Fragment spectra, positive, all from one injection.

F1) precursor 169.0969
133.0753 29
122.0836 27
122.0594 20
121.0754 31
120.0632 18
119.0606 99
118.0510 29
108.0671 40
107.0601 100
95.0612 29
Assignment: Likely formula C8H12N2O2 ([M+H]+, ion C8H13N2O2+). (p = 0.96). Eluted at 0.6 min.
Fragment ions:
95.0612 C5H7N2+ (C3H6O2 lost)
107.0601 C6H7N2+ (C2H6O2 lost)
108.0671 C6H8N2+•
119.0606 C7H7N2+ (CH6O2 lost)
121.0754 C7H9N2+ (CH4O2 lost)
122.0594 C7H8NO+ (CH5NO lost)
122.0836 C7H10N2+•
133.0753 C8H9N2+ (2 H2O lost)
Possible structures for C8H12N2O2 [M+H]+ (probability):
2-[3-(2-hydroxyethyl)pyrazin-2-yl]ethanol, OCCc1nccnc1CCO (0.32)
something else (0.68)

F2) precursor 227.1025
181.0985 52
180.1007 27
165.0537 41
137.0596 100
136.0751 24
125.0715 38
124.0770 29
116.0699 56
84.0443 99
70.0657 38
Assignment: Likely formula C10H14N2O4 ([M+H]+, ion C10H15N2O4+). Likely class: Carboxylic acids and derivatives. (p = 0.93). Eluted at 0.6 min.
Fragment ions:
70.0657 C4H8N+ (C6H7NO4 lost)
84.0443 C4H6NO+ (C6H9NO3 lost)
116.0699 C5H10NO2+ (C5H5NO2 lost)
125.0715 C6H9N2O+ (C4H6O3 lost)
136.0751 C8H10NO+ (C2H5NO3 lost)
137.0596 C8H9O2+ (C2H6N2O2 lost)
165.0537 C9H9O3+ (CH6N2O lost)

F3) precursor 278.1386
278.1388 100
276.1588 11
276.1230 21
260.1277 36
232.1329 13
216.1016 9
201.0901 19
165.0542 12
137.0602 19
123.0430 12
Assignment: Likely formula C15H19NO4 ([M+H]+, ion C15H20NO4+). (p = 0.75). Eluted at 0.6 min.
Fragment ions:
123.0430 C7H7O2+ (C8H13NO2 lost)
137.0602 C8H9O2+ (C7H11NO2 lost)
165.0542 C9H9O3+ (C6H11NO lost)
201.0901 C13H13O2+ (C2H7NO2 lost)
216.1016 C13H14NO2+ (C2H6O2 lost)
232.1329 C14H18NO2+ (CH2O2 lost)
260.1277 C15H18NO3+ (H2O lost)
278.1388 C15H20NO4+ (precursor)

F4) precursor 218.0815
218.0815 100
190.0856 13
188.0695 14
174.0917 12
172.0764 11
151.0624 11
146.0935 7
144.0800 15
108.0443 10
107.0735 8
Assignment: Likely formula C12H11NO3 ([M+H]+, ion C12H12NO3+). (p = 0.80). Eluted at 0.6 min.
Fragment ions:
107.0735 C7H9N+•
108.0443 C6H6NO+ (C6H6O2 lost)
144.0800 C10H10N+ (C2H2O3 lost)
151.0624 C8H9NO2+•
172.0764 C11H10NO+ (CH2O2 lost)
174.0917 C11H12NO+ (CO2 lost)
188.0695 C11H10NO2+ (CH2O lost)
190.0856 C11H12NO2+ (CO lost)
218.0815 C12H12NO3+ (precursor)

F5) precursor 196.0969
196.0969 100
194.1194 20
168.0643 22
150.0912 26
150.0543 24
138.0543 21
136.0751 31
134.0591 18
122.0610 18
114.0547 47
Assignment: Likely formula C10H13NO3 ([M+H]+, ion C10H14NO3+). (p = 0.81). Eluted at 0.6 min.
Fragment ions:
114.0547 C5H8NO2+ (C5H6O lost)
134.0591 C8H8NO+ (C2H6O2 lost)
136.0751 C8H10NO+ (C2H4O2 lost)
138.0543 C7H8NO2+ (C3H6O lost)
150.0543 C8H8NO2+ (C2H6O lost)
150.0912 C9H12NO+ (CH2O2 lost)
196.0969 C10H14NO3+ (precursor)

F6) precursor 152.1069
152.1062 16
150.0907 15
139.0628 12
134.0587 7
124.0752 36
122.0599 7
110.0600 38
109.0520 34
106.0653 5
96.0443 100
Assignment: Ion formula C9H14NO+; adduct and structure open. (p = 1.00). Eluted at 0.7 min.
Fragment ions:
96.0443 C5H6NO+ (C4H8 lost)
106.0653 C7H8N+ (C2H6O lost)
109.0520 C6H7NO+•
110.0600 C6H8NO+ (C3H6 lost)
122.0599 C7H8NO+ (C2H6 lost)
124.0752 C7H10NO+ (C2H4 lost)
152.1062 C9H14NO+ (precursor)
Possible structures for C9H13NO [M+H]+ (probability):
N-butyl-1-(furan-2-yl)methanimine, CCCCN=Cc1ccco1 (0.09)
1-(furan-2-yl)-N-isobutylmethanimine, CC(C)CN=Cc1ccco1 (0.03)
something else (0.88)

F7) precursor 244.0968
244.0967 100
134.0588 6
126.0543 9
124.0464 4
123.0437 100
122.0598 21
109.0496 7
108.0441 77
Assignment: Likely formula C14H13NO3 ([M+H]+, ion C14H14NO3+). (p = 0.82). Eluted at 0.7 min.
Fragment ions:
108.0441 C6H6NO+ (C8H8O2 lost)
122.0598 C7H8NO+ (C7H6O2 lost)
123.0437 C7H7O2+ (C7H7NO lost)
126.0543 C6H8NO2+ (C8H6O lost)
244.0967 C14H14NO3+ (precursor)

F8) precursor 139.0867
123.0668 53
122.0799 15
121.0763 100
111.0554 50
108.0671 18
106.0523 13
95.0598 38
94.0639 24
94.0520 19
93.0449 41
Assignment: Likely formula C7H10N2O ([M+H]+, ion C7H11N2O+). (p = 0.99). Eluted at 0.7 min.
Fragment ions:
93.0449 C5H5N2+ (C2H6O lost)
94.0520 C5H6N2+•
95.0598 C5H7N2+ (C2H4O lost)
106.0523 C6H6N2+•
108.0671 C6H8N2+•
111.0554 C5H7N2O+ (C2H4 lost)
121.0763 C7H9N2+ (H2O lost)
123.0668 C7H9NO+•
Possible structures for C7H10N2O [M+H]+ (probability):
CCc1nccnc1CO (in silico) (0.13)
something else (0.87)

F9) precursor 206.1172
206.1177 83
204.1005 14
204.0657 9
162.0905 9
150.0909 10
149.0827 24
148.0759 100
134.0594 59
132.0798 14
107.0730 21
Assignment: Likely formula C12H15NO2 ([M+H]+, ion C12H16NO2+). (p = 0.79). Eluted at 0.8 min.
Fragment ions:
107.0730 C7H9N+•
132.0798 C9H10N+ (C3H6O2 lost)
134.0594 C8H8NO+ (C4H8O lost)
148.0759 C9H10NO+ (C3H6O lost)
149.0827 C9H11NO+•
150.0909 C9H12NO+ (C3H4O lost)
162.0905 C10H12NO+ (C2H4O lost)
206.1177 C12H16NO2+ (precursor)

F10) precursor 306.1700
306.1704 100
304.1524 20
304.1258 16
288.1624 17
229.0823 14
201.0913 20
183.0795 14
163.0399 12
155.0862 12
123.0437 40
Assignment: Ion formula C17H24NO4+; adduct and structure open. (p = 0.93). Eluted at 0.9 min.
Fragment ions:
123.0437 C7H7O2+ (C10H17NO2 lost)
155.0862 C12H11+ (C5H13NO4 lost)
201.0913 C13H13O2+ (C4H11NO2 lost)
306.1704 C17H24NO4+ (precursor)

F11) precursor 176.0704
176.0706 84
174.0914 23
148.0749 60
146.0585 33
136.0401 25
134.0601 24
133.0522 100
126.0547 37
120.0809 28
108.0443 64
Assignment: Best ion formula, uncertain: C10H10NO2+. May be an in-source fragment. (p = 0.57). Eluted at 0.9 min.
Fragment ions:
108.0443 C6H6NO+ (C4H4O lost)
120.0809 C8H10N+ (C2O2 lost)
126.0547 C6H8NO2+ (C4H2 lost)
133.0522 C8H7NO+•
134.0601 C8H8NO+ (C2H2O lost)
136.0401 C7H6NO2+ (C3H4 lost)
148.0749 C9H10NO+ (CO lost)
176.0706 C10H10NO2+ (precursor)

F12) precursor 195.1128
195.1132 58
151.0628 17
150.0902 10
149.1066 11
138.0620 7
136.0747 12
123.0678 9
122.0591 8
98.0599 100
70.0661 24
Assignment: Ion formula C10H15N2O2+; adduct and structure open. (p = 0.98). Eluted at 0.9 min.
Fragment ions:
70.0661 C4H8N+ (C6H7NO2 lost)
98.0599 C5H8NO+ (C5H7NO lost)
122.0591 C7H8NO+ (C3H7NO lost)
136.0747 C8H10NO+ (C2H5NO lost)
149.1066 C9H13N2+ (CH2O2 lost)
150.0902 C9H12NO+ (CH3NO lost)
151.0628 C8H9NO2+•
195.1132 C10H15N2O2+ (precursor)

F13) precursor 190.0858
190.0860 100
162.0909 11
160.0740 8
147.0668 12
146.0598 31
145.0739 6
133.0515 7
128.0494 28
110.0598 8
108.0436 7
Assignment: Ion formula C11H12NO2+; adduct and structure open. (p = 0.94). Eluted at 0.9 min.
Fragment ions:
108.0436 C6H6NO+ (C5H6O lost)
110.0598 C6H8NO+ (C5H4O lost)
128.0494 C9H6N+ (C2H6O2 lost)
133.0515 C8H7NO+•
146.0598 C9H8NO+ (C2H4O lost)
147.0668 C9H9NO+•
162.0909 C10H12NO+ (CO lost)
190.0860 C11H12NO2+ (precursor)

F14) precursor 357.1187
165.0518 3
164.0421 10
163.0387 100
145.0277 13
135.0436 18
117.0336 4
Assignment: Likely formula C16H20O9 ([M+H]+, ion C16H21O9+). (p = 0.98). Eluted at 0.9 min.
Fragment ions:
135.0436 C8H7O2+
145.0277 C9H5O2+
163.0387 C9H7O3+ (C7H14O6 lost)

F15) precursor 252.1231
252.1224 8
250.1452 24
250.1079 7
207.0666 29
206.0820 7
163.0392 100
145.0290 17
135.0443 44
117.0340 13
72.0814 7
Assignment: Ion formula C13H18NO4+; adduct and structure open. Likely class: Cinnamic acids and derivatives. (p = 1.00). Eluted at 1.2 min.
Fragment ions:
72.0814 C4H10N+ (C9H8O4 lost)
117.0340 C8H5O+ (C5H13NO3 lost)
135.0443 C8H7O2+ (C5H11NO2 lost)
163.0392 C9H7O3+ (C4H11NO lost)
206.0820 C11H12NO3+ (C2H6O lost)
252.1224 C13H18NO4+ (precursor)

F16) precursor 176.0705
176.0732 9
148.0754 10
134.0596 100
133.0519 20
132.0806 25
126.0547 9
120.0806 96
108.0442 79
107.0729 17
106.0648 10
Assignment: Ion formula C10H10NO2+; adduct and structure open. (p = 0.99). Eluted at 1.2 min.
Fragment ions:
106.0648 C7H8N+ (C3H2O2 lost)
107.0729 C7H9N+•
108.0442 C6H6NO+ (C4H4O lost)
120.0806 C8H10N+ (C2O2 lost)
126.0547 C6H8NO2+ (C4H2 lost)
132.0806 C9H10N+ (CO2 lost)
133.0519 C8H7NO+•
134.0596 C8H8NO+ (C2H2O lost)
148.0754 C9H10NO+ (CO lost)

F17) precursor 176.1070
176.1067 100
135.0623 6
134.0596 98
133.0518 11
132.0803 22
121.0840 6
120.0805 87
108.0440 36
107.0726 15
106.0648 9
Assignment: Ion formula C11H14NO+; adduct and structure open. (p = 1.00). Eluted at 1.2 min.
Fragment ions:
106.0648 C7H8N+ (C4H6O lost)
107.0726 C7H9N+•
108.0440 C6H6NO+ (C5H8 lost)
120.0805 C8H10N+ (C3H4O lost)
132.0803 C9H10N+ (C2H4O lost)
133.0518 C8H7NO+•
134.0596 C8H8NO+ (C3H6 lost)
176.1067 C11H14NO+ (precursor)

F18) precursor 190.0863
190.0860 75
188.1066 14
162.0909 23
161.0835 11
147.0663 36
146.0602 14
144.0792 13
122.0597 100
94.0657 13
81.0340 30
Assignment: Likely formula C11H11NO2 ([M+H]+, ion C11H12NO2+). (p = 0.96). Eluted at 1.4 min.
Fragment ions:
81.0340 C5H5O+ (C6H7NO lost)
94.0657 C6H8N+ (C5H4O2 lost)
122.0597 C7H8NO+ (C4H4O lost)
146.0602 C9H8NO+ (C2H4O lost)
161.0835 C10H11NO+•
162.0909 C10H12NO+ (CO lost)
190.0860 C11H12NO2+ (precursor)

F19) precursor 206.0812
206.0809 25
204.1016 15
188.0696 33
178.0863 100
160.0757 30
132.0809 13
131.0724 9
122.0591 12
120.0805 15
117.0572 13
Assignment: Likely formula C11H11NO3 ([M+H]+, ion C11H12NO3+). (p = 0.93). Eluted at 1.5 min.
Fragment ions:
117.0572 C8H7N+•
120.0805 C8H10N+ (C3H2O3 lost)
122.0591 C7H8NO+ (C4H4O2 lost)
132.0809 C9H10N+ (C2H2O3 lost)
160.0757 C10H10NO+ (CH2O2 lost)
178.0863 C10H12NO2+ (CO lost)
188.0696 C11H10NO2+ (H2O lost)
206.0809 C11H12NO3+ (precursor)

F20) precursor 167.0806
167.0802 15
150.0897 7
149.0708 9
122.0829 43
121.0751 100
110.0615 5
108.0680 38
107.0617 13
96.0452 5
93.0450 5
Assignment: Likely formula C8H10N2O2 ([M+H]+, ion C8H11N2O2+). (p = 0.95). Eluted at 1.5 min.
Fragment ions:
93.0450 C5H5N2+ (C3H6O2 lost)
96.0452 C5H6NO+ (C3H5NO lost)
108.0680 C6H8N2+•
121.0751 C7H9N2+ (CH2O2 lost)
122.0829 C7H10N2+•
149.0708 C8H9N2O+ (H2O lost)
167.0802 C8H11N2O2+ (precursor)

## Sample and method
Source given for the study: food metagenome
MS platform: maXis
Material: food and beverage
Method: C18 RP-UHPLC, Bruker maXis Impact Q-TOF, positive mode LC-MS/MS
Extract: ethanol
Study: Global Foodomics dataset 3500
Accession: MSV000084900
